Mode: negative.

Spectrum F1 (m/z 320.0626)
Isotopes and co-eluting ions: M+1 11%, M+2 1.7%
MAJOR (> 40 %): 110.0244 [C5H4NO2-]. MODERATE (10–40 %): 128.0350 [C5H6NO3-] / 240.0512 [C10H10NO6- loss of CH4O4]. MINOR (≤ 10 %): 84.0452 / 85.0292 / 86.0244 [C3H4NO2-] / 102.0558 / 111.0084 [C5H3O3-] / 146.0456 / 172.0611 / 196.0613 / 216.0510 / 284.0409 / 302.0517.
-> Ion C11H14NO10-, likely [M-H]- of C11H15NO10; structure open. Class: Carboxylic acids and derivatives. (p = 1.00). Observed at 3.6 min. CE 35.
Possible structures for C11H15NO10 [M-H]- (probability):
  0.47 O=C(O)CCC(NC(=O)CC(O)(CC(=O)O)C(=O)O)C(=O)O
  0.30 O=C(O)CCC(NC(=O)C(O)(CC(=O)O)CC(=O)O)C(=O)O
  0.23 none of these

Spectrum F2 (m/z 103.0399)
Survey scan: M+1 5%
MAJOR (> 40 %): 57.0343 [C3H5O- loss of CH2O2] / 59.0136 [C2H3O2- loss of C2H4O]. MODERATE (10–40 %): 55.0118 / 99.0049.
-> Ion formula C4H7O3-; adduct and structure open. (p = 0.92). Observed at 3.7 min. CE 35.

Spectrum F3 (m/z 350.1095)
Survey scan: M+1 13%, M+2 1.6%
MAJOR (> 40 %): 87.0084 [C3H3O3-]. MODERATE (10–40 %): 98.0608 [C5H8NO-]. MINOR (≤ 10 %): 71.0501 / 73.0293 / 100.0402 / 165.0911 / 170.0455 [C7H8NO4-] / 246.2190.
-> Ion C13H20NO10-, likely [M-H]- of C13H21NO10; structure open. Class: Organooxygen compounds. (p = 0.96). Observed at 3.7 min. CE 35.
Possible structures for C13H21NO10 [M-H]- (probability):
  0.47 N-Acetyl-9-O-acetylneuraminic acid, CC(=O)NC1C(O)CC(O)(C(=O)O)OC1C(O)C(O)COC(C)=O
  0.10 7-O-Acetyl-N-acetylneuraminic acid, CC(=O)NC1C(O)CC(O)(C(=O)O)OC1C(OC(C)=O)C(O)CO
  0.05 CC(=O)NC(C(O)CC(=O)C(=O)O)C(O)C(O)C(O)COC(C)=O
  0.04 CC(=O)NC1C(O)CC(O)(C(=O)O)OC1C(O)C(CO)OC(C)=O
  0.03 CC(=O)NC1C(OC(C)=O)CC(O)(C(=O)O)OC1C(O)C(O)CO
  0.31 none of these

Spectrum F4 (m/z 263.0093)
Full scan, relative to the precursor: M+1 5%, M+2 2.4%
MAJOR (> 40 %): 62.9638 / 80.9744 [H2O3P-] / 199.0374. MODERATE (10–40 %): 52.0630 / 67.9418 / 104.9285 / 121.0164 / 244.9987 [C5H11O7P2- loss of H2O].
-> Ion formula probably C5H13O8P2-. (p = 0.89). Observed at 3.8 min. CE 35.

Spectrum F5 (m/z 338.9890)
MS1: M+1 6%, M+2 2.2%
MAJOR (> 40 %): 78.9587 [O3P-] / 96.9693 [H2O4P-]. MINOR (≤ 10 %): 63.0234 / 63.8969 / 126.1340 / 134.8670 / 150.9800 / 158.9253 / 176.9357 / 241.0112 [C6H10O8P- loss of H3PO4] / 338.9882 [C6H13O12P2- precursor].
-> Ion C6H13O12P2-, likely [M-H]- of C6H14O12P2; structure open. Class: Organooxygen compounds. (p = 0.99). Observed at 3.8 min. CE 35.
Possible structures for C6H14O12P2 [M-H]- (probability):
  0.30 Fosfructose, O=P(O)(O)OCC1OC(O)(COP(=O)(O)O)C(O)C1O
  0.14 1,6-di-O-phosphono-fructose, O=C(COP(=O)(O)O)C(O)C(O)C(O)COP(=O)(O)O
  0.13 Fructose 2,6-bisphosphate, O=P(O)(O)OCC1OC(CO)(OP(=O)(O)O)C(O)C1O
  0.43 none of these

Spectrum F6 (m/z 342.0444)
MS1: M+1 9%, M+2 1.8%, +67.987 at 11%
MAJOR (> 40 %): 166.0483 [C6H9NNaO3-] / 194.0433 [C7H9NNaO4-] / 238.0337 [C8H9NNaO6-]. MODERATE (10–40 %): 88.1138 / 111.0084 [C5H3O3-] / 148.0380 [C6H7NNaO2-] / 165.0785 / 168.0278 [C5H7NNaO4-] / 196.2117 / 305.6990 / 342.0445 [C11H13NNaO10- precursor].
-> Ion C11H13NNaO10-, likely [M+Na-2H]- of C11H15NO10; structure open. Class: Carboxylic acids and derivatives. This ion alone may not settle the call. (p = 0.93). Observed at 3.6 min. CE 35.

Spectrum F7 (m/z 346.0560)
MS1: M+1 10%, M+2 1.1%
MAJOR (> 40 %): 78.9587 [O3P-] / 211.0010 [C5H8O7P-]. MODERATE (10–40 %): 96.9693 [H2O4P-] / 134.0468 [C5H4N5-]. MINOR (≤ 10 %): 51.9580 / 135.9092 / 153.1209 / 278.1583 / 281.3095 / 340.9044 / 346.0558 [C10H13N5O7P- precursor].
-> Ion formula C10H13N5O7P-; adduct and structure open. Class: Purine nucleotides. (p = 1.00). Observed at 3.7 min. CE 35.

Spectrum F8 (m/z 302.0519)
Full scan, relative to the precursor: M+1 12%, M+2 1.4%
MAJOR (> 40 %): 110.0244 [C5H4NO2-]. MODERATE (10–40 %): 57.9754 / 101.9407 / 128.0350 [C5H6NO3-] / 240.0506 [C10H10NO6- loss of CH2O3]. MINOR (≤ 10 %): 52.0168 / 55.9443 / 111.0082 [C5H3O3-].
-> Ion C11H12NO9-, likely [M-H]- of C11H13NO9; structure open. Class: Carboxylic acids and derivatives. (p = 0.95). Observed at 3.7 min. CE 35.
Possible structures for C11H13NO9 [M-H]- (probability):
  0.12 O=C(O)CCC(C(=O)O)N1C(=O)CC(O)(CC(=O)O)C1=O
  0.11 O=C(O)C=C(CC(=O)NC(CCC(=O)O)C(=O)O)C(=O)O (in silico)
  0.77 none of these

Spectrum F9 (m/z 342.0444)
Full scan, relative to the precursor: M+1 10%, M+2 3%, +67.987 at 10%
MAJOR (> 40 %): 166.0483 [C6H9NNaO3-] / 194.0432 [C7H9NNaO4-] / 238.0334 [C8H9NNaO6-]. MODERATE (10–40 %): 75.0085 [C2H3O3-] / 111.0084 [C5H3O3-] / 168.0277 [C5H7NNaO4-] / 342.0435 [C11H13NNaO10- precursor]. MINOR (≤ 10 %): 69.8999 / 126.0923 [C7H12NO-] / 141.1664 / 216.7473.
-> Ion C11H13NNaO10-, likely [M+Na-2H]- of C11H15NO10; structure open. Class: Carboxylic acids and derivatives. This ion alone may not settle the call. (p = 0.93). Observed at 3.7 min. CE 35.

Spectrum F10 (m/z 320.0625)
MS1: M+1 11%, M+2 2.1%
MAJOR (> 40 %): 110.0244 [C5H4NO2-]. MODERATE (10–40 %): 128.0350 [C5H6NO3-] / 240.0512 [C10H10NO6- loss of CH4O4]. MINOR (≤ 10 %): 85.0291 / 86.0245 [C3H4NO2-] / 111.0084 [C5H3O3-] / 146.0457 / 152.0714 / 172.0614 / 196.0609 / 216.0514 / 284.0412 / 302.0519.
-> Ion C11H14NO10-, likely [M-H]- of C11H15NO10; structure open. Class: Carboxylic acids and derivatives. (p = 1.00). Observed at 3.7 min. CE 35.
Possible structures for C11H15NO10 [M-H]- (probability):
  0.47 O=C(O)CCC(NC(=O)CC(O)(CC(=O)O)C(=O)O)C(=O)O
  0.30 O=C(O)CCC(NC(=O)C(O)(CC(=O)O)CC(=O)O)C(=O)O
  0.23 none of these

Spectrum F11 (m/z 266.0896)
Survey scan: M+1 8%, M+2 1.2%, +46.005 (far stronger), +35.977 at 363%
MAJOR (> 40 %): 134.0469 [C5H4N5-]. MINOR (≤ 10 %): 50.0191 / 61.9880 / 72.0672 / 107.0359 [C4H3N4-] / 143.9294.
-> Ion C10H12N5O4-, likely [M-H]- of C10H13N5O4; structure open. (p = 0.88). Observed at 3.8 min. CE 35.
Possible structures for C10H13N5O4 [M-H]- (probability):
  0.16 Adenosine, Nc1ncnc2c1ncn2C1OC(CO)C(O)C1O
  0.11 2-(hydroxymethyl)-5-(2-imino-1H-purin-9-yl)oxolane-3,4-diol, N=c1nc2c(c[nH]1)ncn2C1OC(CO)C(O)C1O
  0.73 none of these

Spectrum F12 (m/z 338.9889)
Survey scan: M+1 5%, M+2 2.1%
MAJOR (> 40 %): 78.9587 [O3P-] / 96.9693 [H2O4P-]. MINOR (≤ 10 %): 60.0607 / 65.0333 / 69.0326 / 77.9762 / 80.9037 / 138.9799 / 158.9249 / 168.9760 / 176.9355 / 200.0264 / 241.0117 [C6H10O8P- loss of H3PO4] / 338.9892 [C6H13O12P2- precursor].
-> Ion C6H13O12P2-, likely [M-H]- of C6H14O12P2; structure open. Class: Organooxygen compounds. (p = 0.99). Observed at 3.7 min. CE 35.
Possible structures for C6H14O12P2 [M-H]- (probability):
  0.30 Fosfructose, O=P(O)(O)OCC1OC(O)(COP(=O)(O)O)C(O)C1O
  0.14 1,6-di-O-phosphono-fructose, O=C(COP(=O)(O)O)C(O)C(O)C(O)COP(=O)(O)O
  0.13 Fructose 2,6-bisphosphate, O=P(O)(O)OCC1OC(CO)(OP(=O)(O)O)C(O)C1O
  0.43 none of these

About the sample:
Species: Homo sapiens
Mass spectrometer: Thermo Fusion Tribrid Orbitrap
Run details: treatment: none (non-IBD control); material: colon biopsy; clinical group: non-IBD control; chromatography: Reversed phase; ACQUITY UPLC CSH C18 (100 x 1 mm, 1.7 um); sample source: Biopsy
Study: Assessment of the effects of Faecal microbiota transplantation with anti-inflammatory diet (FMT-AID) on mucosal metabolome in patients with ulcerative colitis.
